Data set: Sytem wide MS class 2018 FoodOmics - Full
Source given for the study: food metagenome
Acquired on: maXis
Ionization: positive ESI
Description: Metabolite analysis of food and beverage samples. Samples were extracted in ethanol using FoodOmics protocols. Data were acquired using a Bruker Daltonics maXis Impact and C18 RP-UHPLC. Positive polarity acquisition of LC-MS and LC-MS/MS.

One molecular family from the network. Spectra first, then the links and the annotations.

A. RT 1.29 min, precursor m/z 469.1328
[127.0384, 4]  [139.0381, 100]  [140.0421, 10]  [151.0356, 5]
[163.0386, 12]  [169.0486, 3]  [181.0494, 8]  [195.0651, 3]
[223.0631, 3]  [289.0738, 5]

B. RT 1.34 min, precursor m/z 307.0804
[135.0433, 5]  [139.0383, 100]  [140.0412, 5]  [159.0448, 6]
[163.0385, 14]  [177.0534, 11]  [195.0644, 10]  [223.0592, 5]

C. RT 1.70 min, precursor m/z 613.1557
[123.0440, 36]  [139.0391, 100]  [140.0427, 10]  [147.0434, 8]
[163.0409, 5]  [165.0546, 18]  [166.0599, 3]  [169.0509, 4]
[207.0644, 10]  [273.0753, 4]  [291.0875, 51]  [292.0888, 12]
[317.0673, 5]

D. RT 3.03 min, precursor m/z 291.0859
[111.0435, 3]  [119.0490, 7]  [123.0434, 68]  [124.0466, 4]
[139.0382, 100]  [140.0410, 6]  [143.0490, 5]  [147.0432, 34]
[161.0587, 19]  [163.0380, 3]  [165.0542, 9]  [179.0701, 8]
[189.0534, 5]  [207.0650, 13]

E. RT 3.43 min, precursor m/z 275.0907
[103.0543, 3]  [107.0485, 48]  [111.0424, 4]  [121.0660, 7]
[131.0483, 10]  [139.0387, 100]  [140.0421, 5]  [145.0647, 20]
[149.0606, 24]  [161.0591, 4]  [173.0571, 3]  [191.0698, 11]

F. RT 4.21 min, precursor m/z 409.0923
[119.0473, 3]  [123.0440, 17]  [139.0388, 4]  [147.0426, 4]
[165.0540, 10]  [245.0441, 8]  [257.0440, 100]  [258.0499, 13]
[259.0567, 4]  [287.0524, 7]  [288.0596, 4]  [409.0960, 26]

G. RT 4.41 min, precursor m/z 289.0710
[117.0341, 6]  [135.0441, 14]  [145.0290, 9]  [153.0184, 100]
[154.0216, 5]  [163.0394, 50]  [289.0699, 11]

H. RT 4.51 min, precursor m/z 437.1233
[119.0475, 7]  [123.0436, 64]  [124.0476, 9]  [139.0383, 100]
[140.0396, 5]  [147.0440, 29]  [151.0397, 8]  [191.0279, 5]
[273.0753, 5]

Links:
D = E +O (15.9952)
B = D +O (15.9945)
H = D +C9H6O2 (146.0373)
C = D +C15H14O8 (322.0698)
F = D +C7H2O2 (118.0064)
G = E +O -H2 (13.9802)
A = B +C6H10O5 (162.0524)

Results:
D: C15H14O6, seen as [M+H]+. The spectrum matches epicatechin, Oc1cc(O)c2c(c1)OC(c1ccc(O)c(O)c1)C(O)C2 (MSI level 2). The isomer 3`,4,4`,5,7-Pentahydroxyflavan (Oc1cc(O)c2c(c1)OC(c1ccc(O)c(O)c1)CC2O) fits about as well.
E: [M+H]+ of Afzelechin (C15H14O5); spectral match. Oc1ccc(C2Oc3cc(O)cc(O)c3CC2O)cc1
B: Level 2: Epigallocatechin | C15H14O7 | [M+H]+ | Oc1cc(O)c2c(c1)OC(c1cc(O)c(O)c(O)c1)C(O)C2
H: Ion C24H21O8+, likely [M+H]+ of C24H20O8; structure open.
C: Composition C30H29O14+; not identified further.
F: Ion C22H17O8+, likely [M+H]+ of C22H16O8; structure open.
G: Main product ions: 163.0394 C9H7O3+, 153.0184 C7H5O4+, 135.0441 C8H7O2+. [M+H]+ of Eriodictyol (C15H12O6); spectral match. O=C1CC(c2ccc(O)c(O)c2)Oc2cc(O)cc(O)c21 The isomer O=C1c2cc(O)cc(O)c2OCC1c1ccc(O)c(O)c1 fits about as well.
A: Ion C21H25O12+, likely [M+H]+ of C21H24O12; structure open.
